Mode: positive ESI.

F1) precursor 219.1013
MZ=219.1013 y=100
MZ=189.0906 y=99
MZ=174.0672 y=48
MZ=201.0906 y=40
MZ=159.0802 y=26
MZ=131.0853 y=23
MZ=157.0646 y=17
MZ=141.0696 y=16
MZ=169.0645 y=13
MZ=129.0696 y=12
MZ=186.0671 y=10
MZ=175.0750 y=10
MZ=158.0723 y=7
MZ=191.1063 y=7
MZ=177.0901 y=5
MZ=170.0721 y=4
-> Composition C13H15O3+; not identified further. Retention time: 2.4 min.
Fragment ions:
- m/z 129.0696 C10H9+ (C3H6O3 lost)
- m/z 131.0853 C10H11+ (C3H4O3 lost)
- m/z 141.0696 C11H9+ (C2H6O3 lost)
- m/z 157.0646 C11H9O+ (C2H6O2 lost)
- m/z 159.0802 C11H11O+ (C2H4O2 lost)
- m/z 169.0645 C12H9O+ (CH6O2 lost)
- m/z 174.0672 C11H10O2+•
- m/z 175.0750 C11H11O2+ (C2H4O lost)
- m/z 177.0901 C11H13O2+ (C2H2O lost)
- m/z 186.0671 C12H10O2+•
- m/z 189.0906 C12H13O2+ (CH2O lost)
- m/z 191.1063 C12H15O2+ (CO lost)
- m/z 201.0906 C13H13O2+ (H2O lost)
- m/z 219.1013 C13H15O3+ (precursor)

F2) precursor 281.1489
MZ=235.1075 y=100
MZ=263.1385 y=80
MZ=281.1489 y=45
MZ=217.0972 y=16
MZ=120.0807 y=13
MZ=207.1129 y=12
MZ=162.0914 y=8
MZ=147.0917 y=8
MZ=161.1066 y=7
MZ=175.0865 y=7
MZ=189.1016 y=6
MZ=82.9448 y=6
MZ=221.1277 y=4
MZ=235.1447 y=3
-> Likely formula C14H20N2O4 ([M+H]+, ion C14H21N2O4+). Retention time: 3.1 min.
Fragment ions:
- m/z 120.0807 C8H10N+
- m/z 147.0917 C9H11N2+
- m/z 161.1066 C10H13N2+
- m/z 162.0914 C10H12NO+
- m/z 175.0865 C10H11N2O+
- m/z 189.1016 C11H13N2O+ (C3H8O3 lost)
- m/z 207.1129 C11H15N2O2+ (C3H6O2 lost)
- m/z 217.0972 C12H13N2O2+ (C2H8O2 lost)
- m/z 235.1075 C12H15N2O3+ (C2H6O lost)
- m/z 263.1385 C14H19N2O3+ (H2O lost)
- m/z 281.1489 C14H21N2O4+ (precursor)

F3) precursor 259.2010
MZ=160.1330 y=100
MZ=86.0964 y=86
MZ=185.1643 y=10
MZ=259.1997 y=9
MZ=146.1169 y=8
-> Likely formula C13H26N2O3 ([M+H]+, ion C13H27N2O3+). Likely class: Carboxylic acids and derivatives. Retention time: 2.5 min.
Fragment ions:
- m/z 86.0964 C5H12N+
- m/z 146.1169 C7H16NO2+
- m/z 160.1330 C8H18NO2+ (C5H9NO lost)
- m/z 185.1643 C10H21N2O+ (C3H6O2 lost)
- m/z 259.1997 C13H27N2O3+ (precursor)

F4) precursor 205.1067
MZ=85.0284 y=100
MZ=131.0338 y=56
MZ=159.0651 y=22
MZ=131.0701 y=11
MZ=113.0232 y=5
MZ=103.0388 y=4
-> Likely formula C9H16O5 ([M+H]+, ion C9H17O5+). Retention time: 2.5 min.
Fragment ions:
- m/z 85.0284 C4H5O2+
- m/z 103.0388 C4H7O3+
- m/z 131.0338 C5H7O4+ (C4H10O lost)
- m/z 131.0701 C6H11O3+ (C3H6O2 lost)
- m/z 159.0651 C7H11O4+ (C2H6O lost)
Possible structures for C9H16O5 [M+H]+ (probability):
- diethyl 2-hydroxypentanedioate, CCOC(=O)CCC(O)C(=O)OCC, p=0.15
- not listed, p=0.85

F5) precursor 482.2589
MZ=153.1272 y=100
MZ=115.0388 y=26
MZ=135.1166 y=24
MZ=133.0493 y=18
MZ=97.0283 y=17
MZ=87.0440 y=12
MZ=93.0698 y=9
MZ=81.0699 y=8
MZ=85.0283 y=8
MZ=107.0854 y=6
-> Level 3: related to the [M+NH4]+ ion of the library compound, CC(O)C=CC1C(C)CC(OC2OC(COC3OCC(O)(CO)C3O)C(O)C(O)C2O)CC1(C)C, with -C3H6 (-42.0470 Da). 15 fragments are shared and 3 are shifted. So [M+NH4]+ of C21H36O11. Treat the relationship as a lead only. Retention time: 2.4 min.
Fragment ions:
- m/z 81.0699 C6H9+
- m/z 85.0283 C4H5O2+
- m/z 87.0440 C4H7O2+
- m/z 93.0698 C7H9+
- m/z 97.0283 C5H5O2+
- m/z 107.0854 C8H11+
- m/z 115.0388 C5H7O3+
- m/z 133.0493 C5H9O4+
- m/z 135.1166 C10H15+
- m/z 153.1272 C10H17O+

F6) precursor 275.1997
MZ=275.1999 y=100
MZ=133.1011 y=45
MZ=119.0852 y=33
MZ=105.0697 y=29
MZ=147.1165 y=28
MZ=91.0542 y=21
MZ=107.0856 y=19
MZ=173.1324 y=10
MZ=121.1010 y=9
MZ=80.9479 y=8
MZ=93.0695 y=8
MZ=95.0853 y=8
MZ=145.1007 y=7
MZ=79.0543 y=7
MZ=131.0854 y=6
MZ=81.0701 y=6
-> Composition C18H27O2+; not identified further. Likely class: Fatty Acyls. Retention time: 3.3 min.
Fragment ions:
- m/z 79.0543 C6H7+
- m/z 81.0701 C6H9+
- m/z 91.0542 C7H7+
- m/z 93.0695 C7H9+
- m/z 95.0853 C7H11+
- m/z 105.0697 C8H9+
- m/z 107.0856 C8H11+
- m/z 119.0852 C9H11+
- m/z 121.1010 C9H13+
- m/z 131.0854 C10H11+
- m/z 133.1011 C10H13+
- m/z 145.1007 C11H13+
- m/z 147.1165 C11H15+
- m/z 173.1324 C13H17+
- m/z 275.1999 C18H27O2+ (precursor)

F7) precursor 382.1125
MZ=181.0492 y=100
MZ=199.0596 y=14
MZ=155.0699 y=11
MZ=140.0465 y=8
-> Likely formula C17H16O9 ([M+NH4]+, ion C17H20NO9+). Retention time: 2.5 min.
Fragment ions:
- m/z 155.0699 C8H11O3+
- m/z 181.0492 C9H9O4+
- m/z 199.0596 C9H11O5+
Possible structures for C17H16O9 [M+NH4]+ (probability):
- COc1cc(C(=O)Oc2cc(O)cc(O)c2CC(=O)O)cc(OC)c1O, p=0.42
- not listed, p=0.58

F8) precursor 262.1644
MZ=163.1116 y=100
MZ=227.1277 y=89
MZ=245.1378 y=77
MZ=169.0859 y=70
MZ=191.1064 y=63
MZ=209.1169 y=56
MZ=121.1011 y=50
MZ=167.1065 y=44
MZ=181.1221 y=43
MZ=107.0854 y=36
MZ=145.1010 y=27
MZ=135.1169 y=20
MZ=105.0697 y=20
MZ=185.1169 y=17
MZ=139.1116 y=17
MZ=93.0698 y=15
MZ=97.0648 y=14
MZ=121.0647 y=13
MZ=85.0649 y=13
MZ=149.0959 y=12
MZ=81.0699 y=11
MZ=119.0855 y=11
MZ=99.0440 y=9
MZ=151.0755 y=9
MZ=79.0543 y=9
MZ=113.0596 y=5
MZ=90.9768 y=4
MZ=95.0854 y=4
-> Level 3: related to the [M+NH4]+ ion of 3-(5,6-dihydroxyheptyl)-4-methyl-2H-furan-5-one, CC1=C(CCCCC(O)C(C)O)COC1=O, with +O (+15.9949 Da). 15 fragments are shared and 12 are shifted. That gives C12H20O5 ([M+NH4]+). The link is tentative. Retention time: 2.6 min.
Fragment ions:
- m/z 79.0543 C6H7+
- m/z 81.0699 C6H9+
- m/z 93.0698 C7H9+
- m/z 95.0854 C7H11+
- m/z 97.0648 C6H9O+
- m/z 99.0440 C5H7O2+
- m/z 105.0697 C8H9+
- m/z 107.0854 C8H11+
- m/z 113.0596 C6H9O2+
- m/z 119.0855 C9H11+
- m/z 121.0647 C8H9O+
- m/z 121.1011 C9H13+
- m/z 139.1116 C9H15O+
- m/z 149.0959 C10H13O+
- m/z 151.0755 C9H11O2+
- m/z 163.1116 C11H15O+ (CH9NO4 lost)
- m/z 167.1065 C10H15O2+ (C2H9NO3 lost)
- m/z 169.0859 C9H13O3+ (C3H11NO2 lost)
- m/z 181.1221 C11H17O2+ (CH7NO3 lost)
- m/z 191.1064 C12H15O2+ (H9NO3 lost)
- m/z 209.1169 C12H17O3+ (2 H2O + NH3 lost)
- m/z 227.1277 C12H19O4+ (H2O + NH3 lost)
- m/z 245.1378 C12H21O5+ (NH3 lost)

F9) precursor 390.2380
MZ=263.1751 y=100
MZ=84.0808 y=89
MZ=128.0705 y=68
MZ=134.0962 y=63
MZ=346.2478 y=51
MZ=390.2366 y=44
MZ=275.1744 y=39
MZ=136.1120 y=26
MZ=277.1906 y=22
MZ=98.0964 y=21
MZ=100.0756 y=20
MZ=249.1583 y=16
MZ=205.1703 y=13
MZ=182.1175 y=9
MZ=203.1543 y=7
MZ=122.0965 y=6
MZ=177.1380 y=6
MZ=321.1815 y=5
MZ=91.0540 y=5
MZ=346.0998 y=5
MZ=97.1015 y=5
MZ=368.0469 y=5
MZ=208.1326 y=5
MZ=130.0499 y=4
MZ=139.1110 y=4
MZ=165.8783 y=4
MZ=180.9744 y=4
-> Composition C21H32N3O4+; not identified further. Retention time: 3.3 min.
Fragment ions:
- m/z 84.0808 C5H10N+
- m/z 91.0540 C7H7+
- m/z 97.1015 C7H13+
- m/z 98.0964 C6H12N+
- m/z 100.0756 C5H10NO+
- m/z 122.0965 C8H12N+
- m/z 128.0705 C6H10NO2+
- m/z 130.0499 C5H8NO3+
- m/z 134.0962 C9H12N+
- m/z 136.1120 C9H14N+
- m/z 177.1380 C11H17N2+
- m/z 182.1175 C10H16NO2+
- m/z 203.1543 C13H19N2+
- m/z 205.1703 C13H21N2+
- m/z 208.1326 C12H18NO2+
- m/z 249.1583 C14H21N2O2+
- m/z 263.1751 C15H23N2O2+
- m/z 275.1744 C16H23N2O2+
- m/z 277.1906 C16H25N2O2+
- m/z 321.1815 C17H25N2O4+ (C4H7N lost)
- m/z 346.2478 C20H32N3O2+ (CO2 lost)
- m/z 390.2366 C21H32N3O4+ (precursor)

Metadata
MS platform: Q Exactive
Run type: standard
Extract: methanol-water (1:1)
Material: wine stain extract
Method: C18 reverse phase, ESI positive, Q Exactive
Dataset: phase2 1000 teeth
Tags: Teeth, Stains
